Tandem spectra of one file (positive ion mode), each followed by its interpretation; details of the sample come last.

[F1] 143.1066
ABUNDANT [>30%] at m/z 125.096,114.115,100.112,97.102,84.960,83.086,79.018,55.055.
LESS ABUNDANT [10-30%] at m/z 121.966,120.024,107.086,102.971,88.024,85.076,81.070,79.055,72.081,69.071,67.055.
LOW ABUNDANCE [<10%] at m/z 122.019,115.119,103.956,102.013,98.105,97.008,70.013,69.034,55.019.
Ion formula C8H15O2+; adduct and structure open. May be an in-source fragment. (p = 0.98). tR 161 s.
Fragment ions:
125.096 C8H13O+
107.086 C8H11+
97.102 C7H13+
83.086 C6H11+
81.070 C6H9+
79.055 C6H7+
69.071 C5H9+
69.034 C4H5O+
67.055 C5H7+
55.055 C4H7+
55.019 C3H3O+

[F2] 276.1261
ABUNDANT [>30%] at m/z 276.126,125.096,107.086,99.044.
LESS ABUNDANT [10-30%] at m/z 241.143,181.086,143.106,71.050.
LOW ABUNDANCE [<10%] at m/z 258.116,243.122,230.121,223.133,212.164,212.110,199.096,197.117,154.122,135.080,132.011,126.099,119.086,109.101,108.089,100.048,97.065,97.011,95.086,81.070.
Ion formula C12H22NO4S+; adduct and structure open. (p = 0.99). tR 162 s.
Fragment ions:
276.126 precursor
258.116 C12H20NO3S+
230.121 C11H20NO2S+
212.164 C12H22NO2+
212.110 C11H18NOS+
199.096 C10H15O4+
197.117 C11H17O3+
181.086 C10H13O3+
154.122 C9H16NO+
143.106 C8H15O2+
135.080 C9H11O+
132.011 C4H6NO2S+
125.096 C8H13O+
119.086 C9H11+
109.101 C8H13+
107.086 C8H11+
99.044 C5H7O2+
97.065 C6H9O+
97.011 C5H5S+
95.086 C7H11+
81.070 C6H9+
71.050 C4H7O+

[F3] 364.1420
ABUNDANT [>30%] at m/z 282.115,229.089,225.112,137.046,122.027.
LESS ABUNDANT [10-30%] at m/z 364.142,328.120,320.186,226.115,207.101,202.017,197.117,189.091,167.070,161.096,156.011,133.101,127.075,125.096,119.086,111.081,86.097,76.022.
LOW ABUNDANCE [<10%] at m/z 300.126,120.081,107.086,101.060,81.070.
Ion C15H26NO7S+, likely [M+H]+ of C15H25NO7S; structure open. (p = 0.92). tR 162 s.
Fragment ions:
364.142 precursor
300.126 C14H22NO4S+
282.115 C14H20NO3S+
229.089 C11H17O3S+
225.112 C12H17O4+
207.101 C12H15O3+
202.017 C7H8NO4S+
197.117 C11H17O3+
189.091 C12H13O2+
167.070 C9H11O3+
161.096 C11H13O+
156.011 C6H6NO2S+
133.101 C10H13+
127.075 C7H11O2+
125.096 C8H13O+
122.027 C3H8NO2S+
120.081 C8H10N+
119.086 C9H11+
111.081 C7H11O+
107.086 C8H11+
101.060 C5H9O2+
86.097 C5H12N+
81.070 C6H9+
76.022 C2H6NS+

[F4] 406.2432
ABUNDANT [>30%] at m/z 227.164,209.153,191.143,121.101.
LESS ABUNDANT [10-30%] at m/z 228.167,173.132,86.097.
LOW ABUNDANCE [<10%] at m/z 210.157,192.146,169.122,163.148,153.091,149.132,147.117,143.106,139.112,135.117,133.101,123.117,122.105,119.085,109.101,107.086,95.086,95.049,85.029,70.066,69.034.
Ion C19H36NO8+, likely [M+NH4]+ of C19H32O8; structure open. (p = 0.97). tR 163 s.
Fragment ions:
227.164 C13H23O3+
209.153 C13H21O2+
191.143 C13H19O+
173.132 C13H17+
169.122 C10H17O2+
163.148 C12H19+
153.091 C9H13O2+
149.132 C11H17+
147.117 C11H15+
133.101 C10H13+
121.101 C9H13+
109.101 C8H13+
107.086 C8H11+
95.049 C6H7O+
85.029 C4H5O2+

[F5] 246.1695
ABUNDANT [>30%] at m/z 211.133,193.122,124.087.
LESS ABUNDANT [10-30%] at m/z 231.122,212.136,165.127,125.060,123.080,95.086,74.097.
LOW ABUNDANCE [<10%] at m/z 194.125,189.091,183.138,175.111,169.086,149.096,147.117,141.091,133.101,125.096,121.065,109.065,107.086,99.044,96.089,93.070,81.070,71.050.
Ion C12H24NO4+, likely [M+NH4]+ of C12H20O4; structure open. (p = 0.99). tR 164 s.
Fragment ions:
211.133 C12H19O3+
193.122 C12H17O2+
183.138 C11H19O2+
175.111 C12H15O+
169.086 C9H13O3+
165.127 C11H17O+
149.096 C10H13O+
147.117 C11H15+
141.091 C8H13O2+
133.101 C10H13+
125.096 C8H13O+
125.060 C7H9O2+
123.080 C8H11O+
121.065 C8H9O+
109.065 C7H9O+
107.086 C8H11+
99.044 C5H7O2+
95.086 C7H11+
93.070 C7H9+
81.070 C6H9+
71.050 C4H7O+

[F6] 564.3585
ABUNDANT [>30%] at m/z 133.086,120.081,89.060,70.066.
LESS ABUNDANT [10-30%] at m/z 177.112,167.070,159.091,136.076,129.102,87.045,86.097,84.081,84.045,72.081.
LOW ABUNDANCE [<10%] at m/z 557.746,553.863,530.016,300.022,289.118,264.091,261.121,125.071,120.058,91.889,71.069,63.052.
Ion formula C24H54NO13+; adduct and structure open. (p = 0.99). tR 164 s.
Fragment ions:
177.112 C8H17O4+
167.070 C9H11O3+
133.086 C6H13O3+
89.060 C4H9O2+
87.045 C4H7O2+

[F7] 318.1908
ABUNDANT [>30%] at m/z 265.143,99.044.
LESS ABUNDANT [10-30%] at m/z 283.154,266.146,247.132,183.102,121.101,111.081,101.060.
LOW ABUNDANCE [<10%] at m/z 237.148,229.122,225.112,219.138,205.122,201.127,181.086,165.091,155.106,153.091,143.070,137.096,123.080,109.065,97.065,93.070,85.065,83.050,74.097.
Ion C15H28NO6+, likely [M+NH4]+ of C15H24O6; structure open. (p = 0.97). tR 165 s.
Fragment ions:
283.154 C15H23O5+
265.143 C15H21O4+
247.132 C15H19O3+
237.148 C14H21O3+
229.122 C15H17O2+
225.112 C12H17O4+
219.138 C14H19O2+
205.122 C13H17O2+
201.127 C14H17O+
183.102 C10H15O3+
165.091 C10H13O2+
155.106 C9H15O2+
153.091 C9H13O2+
143.070 C7H11O3+
137.096 C9H13O+
123.080 C8H11O+
121.101 C9H13+
111.081 C7H11O+
109.065 C7H9O+
101.060 C5H9O2+
99.044 C5H7O2+
97.065 C6H9O+
93.070 C7H9+
85.065 C5H9O+
83.050 C5H7O+

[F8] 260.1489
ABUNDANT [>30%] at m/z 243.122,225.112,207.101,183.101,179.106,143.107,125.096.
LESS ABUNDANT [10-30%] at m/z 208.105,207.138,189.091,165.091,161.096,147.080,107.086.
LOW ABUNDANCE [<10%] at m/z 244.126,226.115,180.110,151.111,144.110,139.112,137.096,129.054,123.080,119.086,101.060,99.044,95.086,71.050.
Ion formula C12H22NO5+; adduct and structure open. (p = 1.00). tR 166 s.
Fragment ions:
243.122 C12H19O5+
225.112 C12H17O4+
207.101 C12H15O3+
189.091 C12H13O2+
183.101 C10H15O3+
179.106 C11H15O2+
165.091 C10H13O2+
161.096 C11H13O+
151.111 C10H15O+
147.080 C10H11O+
143.107 C8H15O2+
139.112 C9H15O+
137.096 C9H13O+
129.054 C6H9O3+
125.096 C8H13O+
123.080 C8H11O+
119.086 C9H11+
107.086 C8H11+
101.060 C5H9O2+
99.044 C5H7O2+
95.086 C7H11+
71.050 C4H7O+

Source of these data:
Sample origin: Homo sapiens
Instrument: Q Exactive
Study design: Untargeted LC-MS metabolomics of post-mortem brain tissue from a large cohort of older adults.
Material: brain tissue
Title: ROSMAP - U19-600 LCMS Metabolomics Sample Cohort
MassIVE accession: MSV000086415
